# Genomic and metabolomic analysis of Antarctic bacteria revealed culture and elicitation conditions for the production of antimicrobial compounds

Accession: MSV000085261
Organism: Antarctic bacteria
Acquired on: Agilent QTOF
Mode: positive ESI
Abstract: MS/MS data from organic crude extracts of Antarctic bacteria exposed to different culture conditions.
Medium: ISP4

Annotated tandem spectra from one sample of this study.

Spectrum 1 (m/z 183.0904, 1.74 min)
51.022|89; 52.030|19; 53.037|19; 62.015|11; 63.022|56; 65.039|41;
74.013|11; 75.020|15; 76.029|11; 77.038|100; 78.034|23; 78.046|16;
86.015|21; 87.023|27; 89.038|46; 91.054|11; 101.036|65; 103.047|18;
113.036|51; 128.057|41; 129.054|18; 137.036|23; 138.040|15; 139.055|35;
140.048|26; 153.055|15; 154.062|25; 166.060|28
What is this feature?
C12H11N2+; most likely C12H10N2 as [M+H]+. No structure assigned.
Candidates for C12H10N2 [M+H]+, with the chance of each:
5,10-dihydrophenazine, c1ccc2c(c1)Nc1ccccc1N2, p=0.07
9H-carbazol-3-amine, Nc1ccc2[nH]c3ccccc3c2c1, p=0.05
none of these, p=0.88
Assigned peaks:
51.022 C4H3+
53.037 C4H5+
63.022 C5H3+
65.039 C5H5+
77.038 C6H5+
78.034 C5H4N+
89.038 C7H5+ loss of C5H6N2
91.054 C7H7+ loss of C5H4N2
139.055 C11H7+ loss of CH4N2
140.048 C10H6N+ loss of C2H5N

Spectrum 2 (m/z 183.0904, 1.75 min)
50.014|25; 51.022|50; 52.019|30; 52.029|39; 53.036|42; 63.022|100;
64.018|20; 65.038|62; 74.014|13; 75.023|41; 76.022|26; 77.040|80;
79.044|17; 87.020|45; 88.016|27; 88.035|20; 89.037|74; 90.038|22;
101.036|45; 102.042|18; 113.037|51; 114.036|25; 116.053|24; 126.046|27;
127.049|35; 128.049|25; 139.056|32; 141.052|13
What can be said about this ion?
C12H11N2+; most likely C12H10N2 as [M+H]+. No structure assigned.
Candidates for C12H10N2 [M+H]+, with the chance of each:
5,10-dihydrophenazine, c1ccc2c(c1)Nc1ccccc1N2, p=0.07
9H-carbazol-3-amine, Nc1ccc2[nH]c3ccccc3c2c1, p=0.05
none of these, p=0.88
Assigned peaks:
51.022 C4H3+
52.019 C3H2N+
63.022 C5H3+
64.018 C4H2N+
65.038 C5H5+
77.040 C6H5+
89.037 C7H5+ loss of C5H6N2
113.037 C9H5+ loss of C3H6N2
128.049 C9H6N+ loss of C3H5N

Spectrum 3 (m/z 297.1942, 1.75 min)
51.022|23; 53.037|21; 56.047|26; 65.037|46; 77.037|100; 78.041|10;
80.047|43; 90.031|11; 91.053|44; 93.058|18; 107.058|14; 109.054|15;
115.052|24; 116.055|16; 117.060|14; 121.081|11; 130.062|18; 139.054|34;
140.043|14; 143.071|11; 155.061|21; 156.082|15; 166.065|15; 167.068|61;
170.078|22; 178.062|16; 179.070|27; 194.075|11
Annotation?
C19H25N2O+; most likely C19H24N2O as [M+H]+. No structure assigned.
Assigned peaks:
51.022 C4H3+
53.037 C4H5+
65.037 C5H5+
77.037 C6H5+
91.053 C7H7+
115.052 C9H7+
139.054 C11H7+
155.061 C10H7N2+
156.082 C11H10N+
166.065 C12H8N+

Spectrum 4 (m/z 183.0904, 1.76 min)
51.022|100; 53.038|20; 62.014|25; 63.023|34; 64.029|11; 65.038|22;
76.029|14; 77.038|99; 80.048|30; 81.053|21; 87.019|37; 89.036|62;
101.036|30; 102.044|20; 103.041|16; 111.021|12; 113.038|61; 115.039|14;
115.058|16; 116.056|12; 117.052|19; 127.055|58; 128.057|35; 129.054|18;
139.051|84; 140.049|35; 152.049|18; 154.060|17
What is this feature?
C12H11N2+; most likely C12H10N2 as [M+H]+. No structure assigned.
Assigned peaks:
51.022 C4H3+
53.038 C4H5+
63.023 C5H3+
65.038 C5H5+
77.038 C6H5+
80.048 C5H6N+
113.038 C9H5+ loss of C3H6N2
127.055 C10H7+ loss of C2H4N2
140.049 C10H6N+ loss of C2H5N
152.049 C11H6N+ loss of CH5N

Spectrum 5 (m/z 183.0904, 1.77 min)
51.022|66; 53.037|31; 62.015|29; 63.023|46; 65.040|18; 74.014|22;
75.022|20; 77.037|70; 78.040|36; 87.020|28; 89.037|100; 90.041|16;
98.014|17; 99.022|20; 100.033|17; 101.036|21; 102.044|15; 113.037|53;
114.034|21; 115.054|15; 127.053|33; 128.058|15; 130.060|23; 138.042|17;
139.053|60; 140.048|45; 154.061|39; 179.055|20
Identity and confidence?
The ion is C12H11N2+.
Assigned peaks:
51.022 C4H3+
53.037 C4H5+
63.023 C5H3+
65.040 C5H5+
77.037 C6H5+
89.037 C7H5+ loss of C5H6N2
113.037 C9H5+ loss of C3H6N2
115.054 C9H7+ loss of C3H4N2
127.053 C10H7+ loss of C2H4N2
139.053 C11H7+ loss of CH4N2
140.048 C10H6N+ loss of C2H5N

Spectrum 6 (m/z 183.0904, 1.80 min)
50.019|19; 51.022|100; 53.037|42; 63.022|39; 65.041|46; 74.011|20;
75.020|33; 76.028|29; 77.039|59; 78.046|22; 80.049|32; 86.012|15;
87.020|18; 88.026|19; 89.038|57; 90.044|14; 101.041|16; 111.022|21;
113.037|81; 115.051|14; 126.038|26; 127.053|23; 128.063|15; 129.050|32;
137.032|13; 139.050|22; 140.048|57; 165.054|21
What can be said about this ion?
C12H11N2+; most likely C12H10N2 as [M+H]+. No structure assigned.
Candidates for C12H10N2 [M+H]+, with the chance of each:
5,10-dihydrophenazine, c1ccc2c(c1)Nc1ccccc1N2, p=0.07
9H-carbazol-3-amine, Nc1ccc2[nH]c3ccccc3c2c1, p=0.05
none of these, p=0.88
Assigned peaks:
51.022 C4H3+
63.022 C5H3+
77.039 C6H5+
80.049 C5H6N+
89.038 C7H5+ loss of C5H6N2
113.037 C9H5+ loss of C3H6N2
127.053 C10H7+ loss of C2H4N2
140.048 C10H6N+ loss of C2H5N

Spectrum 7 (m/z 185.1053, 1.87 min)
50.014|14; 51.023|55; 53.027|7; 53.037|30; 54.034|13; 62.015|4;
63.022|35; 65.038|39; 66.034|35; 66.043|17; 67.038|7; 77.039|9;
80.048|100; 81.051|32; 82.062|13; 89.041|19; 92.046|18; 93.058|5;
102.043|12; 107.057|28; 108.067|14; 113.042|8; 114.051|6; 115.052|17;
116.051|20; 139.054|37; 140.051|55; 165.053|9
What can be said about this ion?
C12H13N2+; most likely C12H12N2 as [M+H]+. No structure assigned.
Assigned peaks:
51.023 C4H3+
53.037 C4H5+
54.034 C3H4N+
63.022 C5H3+
65.038 C5H5+
66.034 C4H4N+
77.039 C6H5+
80.048 C5H6N+
139.054 C11H7+ loss of CH6N2

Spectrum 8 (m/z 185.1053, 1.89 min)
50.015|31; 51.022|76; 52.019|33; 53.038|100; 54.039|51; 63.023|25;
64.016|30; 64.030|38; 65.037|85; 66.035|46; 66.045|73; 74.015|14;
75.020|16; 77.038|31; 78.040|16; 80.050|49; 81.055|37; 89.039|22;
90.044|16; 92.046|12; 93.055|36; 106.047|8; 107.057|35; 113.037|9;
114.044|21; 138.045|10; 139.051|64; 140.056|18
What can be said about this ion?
C12H13N2+; most likely C12H12N2 as [M+H]+. No structure assigned.
Assigned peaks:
51.022 C4H3+
52.019 C3H2N+
53.038 C4H5+
63.023 C5H3+
65.037 C5H5+
66.035 C4H4N+
77.038 C6H5+
80.050 C5H6N+
89.039 C7H5+ loss of C5H8N2
113.037 C9H5+ loss of C3H8N2

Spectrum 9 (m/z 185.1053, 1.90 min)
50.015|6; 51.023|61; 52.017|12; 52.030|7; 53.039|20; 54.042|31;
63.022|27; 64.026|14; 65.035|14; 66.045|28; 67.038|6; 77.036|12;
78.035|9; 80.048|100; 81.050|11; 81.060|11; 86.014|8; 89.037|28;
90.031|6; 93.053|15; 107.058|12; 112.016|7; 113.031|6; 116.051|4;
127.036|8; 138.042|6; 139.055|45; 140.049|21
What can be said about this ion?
C12H13N2+; most likely C12H12N2 as [M+H]+. No structure assigned.
Assigned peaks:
51.023 C4H3+
52.017 C3H2N+
53.039 C4H5+
63.022 C5H3+
78.035 C5H4N+
80.048 C5H6N+
89.037 C7H5+ loss of C5H8N2
116.051 C8H6N+ loss of C4H7N
139.055 C11H7+ loss of CH6N2
140.049 C10H6N+ loss of C2H7N

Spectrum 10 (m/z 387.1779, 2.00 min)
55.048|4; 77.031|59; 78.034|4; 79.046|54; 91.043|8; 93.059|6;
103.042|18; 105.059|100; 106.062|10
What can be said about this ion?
No annotation.

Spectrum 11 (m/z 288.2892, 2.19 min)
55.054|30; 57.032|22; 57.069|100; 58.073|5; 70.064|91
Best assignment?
The ion is C17H38NO2+. Likely class: Fatty Acyls.
Assigned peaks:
55.054 C4H7+
57.032 C3H5O+
57.069 C4H9+

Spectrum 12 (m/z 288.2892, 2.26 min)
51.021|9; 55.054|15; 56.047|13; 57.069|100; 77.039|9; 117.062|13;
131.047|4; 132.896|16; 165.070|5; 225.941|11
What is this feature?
The ion is C17H38NO2+.
Assigned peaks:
51.021 C4H3+
55.054 C4H7+
57.069 C4H9+
